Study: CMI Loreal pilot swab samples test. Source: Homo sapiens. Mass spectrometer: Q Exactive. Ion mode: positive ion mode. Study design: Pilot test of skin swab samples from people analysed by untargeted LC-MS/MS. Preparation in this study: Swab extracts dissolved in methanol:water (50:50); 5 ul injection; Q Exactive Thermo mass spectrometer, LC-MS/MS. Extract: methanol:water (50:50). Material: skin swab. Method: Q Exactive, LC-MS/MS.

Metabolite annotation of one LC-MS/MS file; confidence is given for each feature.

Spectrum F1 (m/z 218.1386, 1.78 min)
strong (>30%): 183.1017 [C10H15O3+ loss of H2O + NH3] 99.0440 [C5H7O2+]
medium (5-30%): 165.0909 [C10H13O2+ loss of 2 H2O + NH3] 155.1066 [C9H15O2+ loss of CH5NO2] 184.1051 127.0755 [C7H11O2+ loss of C3H9NO2] 137.0963 [C9H13O+ loss of CH7NO3] 123.0805 [C8H11O+ loss of C2H9NO3] 141.0913 [C8H13O2+ loss of C2H7NO2]
weak (<5%): 125.0599 [C7H9O2+ loss of C3H11NO2]
Result: C10H20NO4+; most likely C10H16O4 as [M+NH4]+. No structure assigned.
Chance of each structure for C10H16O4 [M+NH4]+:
- 6,9-dioxo-decanoic acid, CC(=O)CCC(=O)CCCCC(=O)O: 18%
- other: 82%

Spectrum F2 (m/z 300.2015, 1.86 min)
strong (>30%): 89.0597 [C4H9O2+ from *CCOCCO] 133.0862 [C6H13O3+ from *CCOCCOCCO] 283.1750 [C12H27O7+ loss of NH3]
medium (5-30%): 177.1123 284.1785 90.0631
Result: Hexaethylene glycol, OCCOCCOCCOCCOCCOCCO; C12H26O7, [M+NH4]+. No standard was run. Class: Organooxygen compounds.
Chance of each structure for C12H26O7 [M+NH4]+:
- Hexaethylene glycol, OCCOCCOCCOCCOCCOCCO: 94%
- other: 6%

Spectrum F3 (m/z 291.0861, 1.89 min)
strong (>30%): 139.0392 [C7H7O3+] 123.0442 [C7H7O2+]
medium (5-30%): 147.0442 [C9H7O2+] 165.0547 [C9H9O3+] 207.0654 [C11H11O4+ loss of C4H4O2] 140.0425
weak (<5%): 124.0476
Result: epicatechin, C15H14O6, [M+H]+, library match (level 2). SMILES Oc1cc(C2Oc3cc(O)cc(O)c3CC2O)ccc1O The spectrum does not separate it from 3`,4,4`,5,7-Pentahydroxyflavan (Oc1cc(O)c2c(c1)OC(c1ccc(O)c(O)c1)CC2O). (Phenylpropanoids and polyketides / Flavonoids)

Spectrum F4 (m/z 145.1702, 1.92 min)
strong (>30%): 100.1121 [C6H14N+ loss of C2H7N]
medium (5-30%): 122.0194 121.9662 84.9597 99.0441 101.1156 100.0756 128.0194 72.0810 [C4H10N+ loss of C4H11N] 128.0708 103.9557 71.0493
weak (<5%): 118.0652 123.9647
Result: C8H21N2+; most likely C8H20N2 as [M+H]+. No structure assigned. Class: Organonitrogen compounds.

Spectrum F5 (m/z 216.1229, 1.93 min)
strong (>30%): 181.0860 [C10H13O3+ loss of H2O + NH3] 183.1020 144.0810 199.0968 [C10H15O4+ loss of NH3]
medium (5-30%): 80.9480 111.0805 [C7H11O+] 99.0441 [C5H7O2+] 165.0912 97.0649 [C6H9O+] 135.0808 [C9H11O+ loss of CH7NO3] 90.9766 155.1068 [C9H15O2+ loss of CH3NO2] 163.0754 [C10H11O2+ loss of 2 H2O + NH3] 93.0698 [C7H9+]
Result: The ion is C10H18NO4+.

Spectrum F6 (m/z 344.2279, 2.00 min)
strong (>30%): 89.0598 [C4H9O2+ from *CCOCCO] 133.0862 [C6H13O3+ from *CCOCCOCCO]
medium (5-30%): 327.2014 [C14H31O8+ loss of NH3] 87.0441 [C4H7O2+] 177.1124 [C8H17O4+ from *CCOCCOCCOCCO] 193.0502 90.0631 165.0549 [C9H9O3+] 328.2043
Result: heptaethylene glycol, OCCOCCOCCOCCOCCOCCOCCO; C14H30O8, [M+NH4]+. No standard was run. Class: Organooxygen compounds.
Chance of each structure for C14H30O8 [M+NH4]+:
- heptaethylene glycol, OCCOCCOCCOCCOCCOCCOCCO: 94%
- other: 6%

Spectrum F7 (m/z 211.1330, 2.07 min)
strong (>30%): 99.0441 [C5H7O2+] 95.0491 [C6H7O+]
medium (5-30%): 109.0649 [C7H9O+] 135.0806 [C9H11O+ loss of C3H8O2] 169.1223 [C10H17O2+ loss of C2H2O] 155.0703 [C8H11O3+ loss of C4H8] 71.0493 [C4H7O+] 167.0703 [C9H11O3+ loss of C3H8] 153.0913 [C9H13O2+ loss of C3H6O] 140.0470 [C7H8O3+•] 163.0388 151.1119 [C10H15O+ loss of C2H4O2] 107.0492 [C7H7O+] 133.1012 [C10H13+ loss of C2H6O3]
Result: The ion is C12H19O3+.

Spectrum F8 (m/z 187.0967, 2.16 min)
strong (>30%): 123.0806 [C8H11O+ loss of CH2O2 + H2O] 151.0755 [C9H11O2+ loss of 2 H2O]
medium (5-30%): 95.0855 [C7H11+ loss of C2H4O4] 81.0700 [C6H9+] 141.0913 [C8H13O2+ loss of CH2O2] 169.0859 [C9H13O3+ loss of H2O] 105.0699 [C8H9+ loss of CH6O4] 163.9400 124.0840 79.0544 [C6H7+] 187.0966 [C9H15O4+ precursor] 55.9349 128.9511 119.9754
Result: C9H15O4+; most likely C9H14O4 as [M+H]+. No structure assigned.

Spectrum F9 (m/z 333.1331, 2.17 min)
strong (>30%): 167.0703 [C9H11O3+] 137.0600 [C8H9O2+]
medium (5-30%): 168.0737 138.0632 74.0966
Result: The ion is C18H21O6+.

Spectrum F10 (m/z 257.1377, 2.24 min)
strong (>30%): 137.0600 [C8H9O2+] 133.0650 [C9H9O+] 165.0910 [C10H13O2+ loss of C3H8O3]
medium (5-30%): 257.1357 [C13H21O5+ precursor] 105.0700 [C8H9+] 99.0442 [C5H7O2+] 138.0636 241.1075 [C12H17O5+ loss of CH4] 141.0912 [C8H13O2+] 239.1263 95.0492 [C6H7O+] 205.0863 [C12H13O3+ loss of CH8O2] 175.0755 [C11H11O2+ loss of C2H10O3] 57.0340 [C3H5O+]
Result: C13H21O5+; most likely C13H20O5 as [M+H]+. No structure assigned.
Chance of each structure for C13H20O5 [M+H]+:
- 2-[4-(3-Hydroxypropyl)-2-methoxyphenoxy]-1,3-propanediol, COc1cc(CCCO)ccc1OC(CO)CO: 17%
- other: 83%

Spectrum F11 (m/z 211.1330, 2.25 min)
strong (>30%): 99.0441 [C5H7O2+] 95.0491 [C6H7O+]
medium (5-30%): 109.0649 [C7H9O+] 153.0910 [C9H13O2+ loss of C3H6O] 169.1223 [C10H17O2+ loss of C2H2O] 135.0806 [C9H11O+ loss of C3H8O2] 71.0494 [C4H7O+] 151.1118 [C10H15O+ loss of C2H4O2] 133.1013 [C10H13+ loss of C2H6O3] 93.0699 [C7H9+] 100.0474
weak (<5%): 211.1328 [C12H19O3+ precursor] 96.0525 111.0805 [C7H11O+]
Result: The ion is C12H19O3+.

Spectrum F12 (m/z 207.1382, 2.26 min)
strong (>30%): 149.0961 [C10H13O+ loss of C3H6O] 84.9598 207.1382 [C13H19O2+ precursor] 123.0806 [C8H11O+ loss of C5H8O]
medium (5-30%): 143.9969 107.0856 [C8H11+] 99.0441 [C5H7O2+] 109.0648 [C7H9O+ loss of C6H10O] 119.0857 [C9H11+ loss of C4H8O2] 125.9864 105.0699 [C8H9+] 184.9692 133.1014 [C10H13+ loss of C3H6O2] 131.0858 [C10H11+ loss of C3H8O2]
Result: The ion is C13H19O2+.

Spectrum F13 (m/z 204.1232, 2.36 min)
strong (>30%): 123.0806 [C8H11O+ loss of CH7NO3] 187.0968 [C9H15O4+ loss of NH3] 141.0913 [C8H13O2+ loss of CH5NO2] 169.0860 [C9H13O3+ loss of H2O + NH3] 151.0755 [C9H11O2+ loss of 2 H2O + NH3]
medium (5-30%): 81.0700 [C6H9+] 95.0855 [C7H11+] 124.0840 105.0700 [C8H9+ loss of CH9NO4] 79.0544 [C6H7+] 188.1003
Result: The ion is C9H18NO4+.

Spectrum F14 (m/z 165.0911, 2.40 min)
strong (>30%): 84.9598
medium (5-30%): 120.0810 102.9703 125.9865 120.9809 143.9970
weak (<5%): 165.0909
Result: No confident match or formula.

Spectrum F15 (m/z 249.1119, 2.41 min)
strong (>30%): 249.1119 [C14H17O4+ precursor]
medium (5-30%): 131.0858 [C10H11+] 187.0755 [C12H11O2+ loss of C2H6O2] 159.0804 [C11H11O+ loss of C3H6O3] 189.0913 [C12H13O2+ loss of C2H4O2] 161.0960 [C11H13O+ loss of C3H4O3] 129.0702 [C10H9+] 219.1018 [C13H15O3+ loss of CH2O] 149.0961 [C10H13O+] 155.1067 133.0651 [C9H9O+] 145.0649 [C10H9O+] 143.0858 [C11H11+] 85.0649 [C5H9O+]
Result: The ion is C14H17O4+.

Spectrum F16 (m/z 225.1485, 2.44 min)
strong (>30%): 123.0806 [C8H11O+] 99.0441 [C5H7O2+] 149.0963 [C10H13O+ loss of C3H8O2] 90.9766 207.1381 [C13H19O2+ loss of H2O] 121.1013 [C9H13+] 119.0857 [C9H11+] 139.0756 [C8H11O2+ loss of C5H10O] 161.1325 [C12H17+ loss of CH2O2 + H2O] 143.1068 [C8H15O2+ loss of C5H6O] 107.0856 [C8H11+] 225.1484 [C13H21O3+ precursor] 97.0649 [C6H9O+]
medium (5-30%): 167.0703 [C9H11O3+ loss of C4H10]
Result: The ion is C13H21O3+.

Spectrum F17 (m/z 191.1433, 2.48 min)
strong (>30%): 133.1014 [C10H13+ loss of C3H6O] 128.0194 173.1326 [C13H17+ loss of H2O] 131.0858 [C10H11+ loss of C3H8O]
medium (5-30%): 105.0701 [C8H9+ loss of C5H10O] 107.0855 [C8H11+ loss of C5H8O] 119.0857 [C9H11+ loss of C4H8O] 135.0808 [C9H11O+ loss of C4H8] 133.0650 [C9H9O+ loss of C4H10] 191.1433 [C13H19O+ precursor] 161.0596 149.0962 [C10H13O+ loss of C3H6] 147.1171 [C11H15+ loss of C2H4O] 93.0699 [C7H9+ loss of C6H10O]
Result: The ion is C13H19O+.

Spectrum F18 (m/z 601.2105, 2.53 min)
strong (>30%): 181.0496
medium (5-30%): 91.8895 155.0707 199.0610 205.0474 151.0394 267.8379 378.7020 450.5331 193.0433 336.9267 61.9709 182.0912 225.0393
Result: Not annotated.

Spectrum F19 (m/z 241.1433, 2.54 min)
strong (>30%): 99.0441 [C5H7O2+]
medium (5-30%): 207.1384 123.0806 [C8H11O+] 241.1421 [C13H21O4+ precursor] 71.0494 [C4H7O+] 223.1330 [C13H19O3+ loss of H2O] 137.0966 [C9H13O+] 109.0649 [C7H9O+] 135.0443 97.0650 [C6H9O+] 109.1013 [C8H13+] 205.1226 [C13H17O2+ loss of 2 H2O] 125.0964 [C8H13O+] 99.0805 [C6H11O+]
Result: The ion is C13H21O4+.

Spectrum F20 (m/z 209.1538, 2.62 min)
strong (>30%): 99.0441 [C5H7O2+] 125.0963 [C8H13O+ loss of C5H8O] 133.1014 [C10H13+ loss of C3H8O2] 153.0910 [C9H13O2+ loss of C4H8] 123.0806 [C8H11O+ loss of C5H10O] 151.1118 [C10H15O+ loss of C3H6O] 99.0804 [C6H11O+] 85.0648 [C5H9O+] 93.0699 [C7H9+] 71.0494 [C4H7O+]
medium (5-30%): 107.0856 [C8H11+] 109.0649 [C7H9O+] 135.0806 [C9H11O+ loss of C4H10O] 209.1538 [C13H21O2+ precursor]
Result: The ion is C13H21O2+.

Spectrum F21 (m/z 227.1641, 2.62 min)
strong (>30%): 123.0806 [C8H11O+] 209.1537 [C13H21O2+ loss of H2O] 151.1118 [C10H15O+ loss of C3H8O2] 99.0440 [C5H7O2+] 133.1014 [C10H13+ loss of C3H10O3] 93.0699 [C7H9+] 71.0494 [C4H7O+] 121.0285 109.1013 [C8H13+] 191.1432 [C13H19O+ loss of 2 H2O] 85.0648 [C5H9O+] 153.0910 [C9H13O2+ loss of C4H10O] 107.0856 [C8H11+] 165.0910 [C10H13O2+ loss of C3H10O]
Result: C13H23O3+; most likely C13H22O3 as [M+H]+. No structure assigned.

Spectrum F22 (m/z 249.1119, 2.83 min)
strong (>30%): 249.1119 [C14H17O4+ precursor]
medium (5-30%): 159.0803 [C11H11O+ loss of C3H6O3] 187.0755 [C12H11O2+ loss of C2H6O2] 59.0495 [C3H7O+] 189.0912 [C12H13O2+ loss of C2H4O2] 131.0856 [C10H11+] 129.0700 [C10H9+] 109.0649 [C7H9O+] 93.0698 [C7H9+] 133.1014 [C10H13+] 231.1015 [C14H15O3+ loss of H2O] 161.0961 [C11H13O+ loss of C3H4O3] 99.0440 [C5H7O2+] 123.0806 [C8H11O+]
Result: The ion is C14H17O4+.

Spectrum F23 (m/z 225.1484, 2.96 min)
strong (>30%): 207.1381 [C13H19O2+ loss of H2O]
medium (5-30%): 99.0441 [C5H7O2+] 137.0964 [C9H13O+ loss of C4H8O2] 149.0962 [C10H13O+ loss of C3H8O2] 208.1415 71.0494 [C4H7O+] 189.1276 [C13H17O+ loss of 2 H2O] 109.1013 [C8H13+] 90.9766 107.0856 [C8H11+] 165.1275 [C11H17O+ loss of C2H4O2] 127.0755 [C7H11O2+ loss of C6H10O] 147.1170 [C11H15+ loss of C2H6O3] 225.1483 [C13H21O3+ precursor]
Result: The ion is C13H21O3+.

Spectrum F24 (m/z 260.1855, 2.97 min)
strong (>30%): 207.1382 [C13H19O2+ loss of 2 H2O + NH3] 225.1484 [C13H21O3+ loss of H2O + NH3]
medium (5-30%): 137.0964 [C9H13O+] 208.1415 189.1277 [C13H17O+ loss of H9NO3] 149.0962 [C10H13O+] 99.0441 [C5H7O2+] 226.1519 71.0494 [C4H7O+] 165.1275 [C11H17O+ loss of C2H9NO3]
weak (<5%): 147.1170 [C11H15+]
Result: C13H26NO4+; most likely C13H22O4 as [M+NH4]+. No structure assigned.

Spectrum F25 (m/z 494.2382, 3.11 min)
strong (>30%): 107.0492 [C7H7O+] 133.0650 [C9H9O+]
medium (5-30%): 297.1484 [C19H21O3+] 191.1069 [C12H15O2+] 177.0912 [C11H13O2+] 149.0599 [C9H9O2+] 108.0525 187.1119
weak (<5%): 134.0683 281.1536
Result: Neutral formula C25H32O9 ([M+NH4]+); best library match 1,7-bis(4-hydroxyphenyl)-5-[(2R,3R,4S,5S,6R)-3,4,5-trihydroxy-6-(hydroxymethyl)oxan-2-yl]oxyheptan-3-one, SMILES O=C(CCc1ccc(O)cc1)CC(CCc1ccc(O)cc1)OC1OC(CO)C(O)C(O)C1O. Stereochemistry is not determined.

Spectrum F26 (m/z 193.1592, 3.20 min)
strong (>30%): 135.1171 [C10H15+ loss of C3H6O] 107.0856 [C8H11+ loss of C5H10O] 133.1014 [C10H13+ loss of C3H8O] 105.0699 [C8H9+ loss of C5H12O] 175.1484 [C13H19+ loss of H2O] 119.0857 [C9H11+ loss of C4H10O]
medium (5-30%): 161.0597 137.0600 93.0699 [C7H9+] 135.0442 147.1170 [C11H15+ loss of C2H6O] 193.1588 [C13H21O+ precursor] 149.0596 133.0650
Result: The ion is C13H21O+.

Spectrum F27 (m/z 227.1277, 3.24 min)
strong (>30%): 149.0598 [C9H9O2+ loss of C3H10O2] 95.0491 [C6H7O+] 111.0442 [C6H7O2+] 163.1117 [C11H15O+ loss of CH2O2 + H2O]
medium (5-30%): 105.0336 [C7H5O+] 90.9766 181.1224 [C11H17O2+ loss of CH2O2] 83.0493 [C5H7O+] 109.1013 [C8H13+] 127.0755 [C7H11O2+] 191.1070 [C12H15O2+ loss of 2 H2O] 99.0441 [C5H7O2+] 133.1014 [C10H13+ loss of C2H6O4] 153.1275 [C10H17O+ loss of C2H2O3]
Result: The ion is C12H19O4+. Possibly formed in the source.

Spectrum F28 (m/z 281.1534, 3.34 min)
strong (>30%): 107.0492 [C7H7O+] 133.0650 [C9H9O+] 147.0806 [C10H11O+]
medium (5-30%): 187.1120 [C13H15O+ loss of C6H6O] 161.0961 [C11H13O+] 281.1539 [C19H21O2+ precursor] 108.0526 121.0650 [C8H9O+] 134.0683 145.0650 [C10H9O+] 227.1277
weak (<5%): 163.1117 [C11H15O+] 148.0838
Result: The ion is C19H21O2+.

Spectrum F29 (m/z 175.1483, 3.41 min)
strong (>30%): 175.1483 [C13H19+ precursor] 119.0857 [C9H11+ loss of C4H8] 133.1014 [C10H13+ loss of C3H6]
medium (5-30%): 105.0700 [C8H9+ loss of C5H10] 134.1047 147.1170 [C11H15+ loss of C2H4] 120.0888 95.0854 [C7H11+ loss of C6H8] 69.0702 [C5H9+] 81.0700 [C6H9+ loss of C7H10]
weak (<5%): 107.0856 [C8H11+ loss of C5H8] 106.9919 125.0027 91.0541 [C7H7+ loss of C6H12]
Result: The ion is C13H19+.
Chance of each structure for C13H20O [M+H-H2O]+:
- 2,5,5-trimethyl-1,3,6,7-tetrahydronaphthalen-2-ol, CC1(O)CC=C2C(=CCCC2(C)C)C1: 12%
- CC1=CC2=CC(O)CC(C)(C)C2CC1 (in silico): 3%
- other: 85%

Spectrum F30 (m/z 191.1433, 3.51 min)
strong (>30%): 133.1014 [C10H13+ loss of C3H6O] 128.0194
medium (5-30%): 173.1325 [C13H17+ loss of H2O] 135.0807 [C9H11O+ loss of C4H8] 131.0858 [C10H11+ loss of C3H8O] 105.0699 [C8H9+ loss of C5H10O] 134.1047 145.1013 [C11H13+ loss of C2H6O] 107.0855 [C8H11+ loss of C5H8O] 119.0855 [C9H11+ loss of C4H8O] 149.1326 [C11H17+ loss of C2H2O] 191.1431 [C13H19O+ precursor] 93.0699 [C7H9+ loss of C6H10O] 158.1090
Result: The ion is C13H19O+.
